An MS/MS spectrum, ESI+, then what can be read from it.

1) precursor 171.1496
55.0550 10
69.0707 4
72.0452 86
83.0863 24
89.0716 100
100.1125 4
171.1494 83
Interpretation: Ion C9H19N2O+, likely [M+H]+ of C9H18N2O; structure open. Eluted at 12.1 min.
Annotated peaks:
m/z 55.0550 C4H7+
m/z 72.0452 C3H6NO+ loss of C6H13N
m/z 83.0863 C6H11+ loss of C3H8N2O
m/z 89.0716 C3H9N2O+ loss of C6H10
m/z 100.1125 C6H14N+ loss of C3H5NO
m/z 171.1494 C9H19N2O+ (precursor)
Possible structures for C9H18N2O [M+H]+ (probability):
3-Cyclohexyl-1,1-dimethylurea, CN(C)C(=O)NC1CCCCC1: 0.28
something else: 0.72

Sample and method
Sample origin: Synechococcus elongatus
Instrument: Q Exactive HF
Study design: Native metabolomics: purified E.coli CutA protein was flow-injected against cell extracts to find bound small molecules. Extracts came from E.coli BW25113 and Synechococcus elongatus PCC 7942, wild type or cutA deletion, extracted with 20% or 80% methanol, with medium controls.
This injection: genotype: wild type; extract: 80% methanol; treatment: CutA protein flow injection
Study: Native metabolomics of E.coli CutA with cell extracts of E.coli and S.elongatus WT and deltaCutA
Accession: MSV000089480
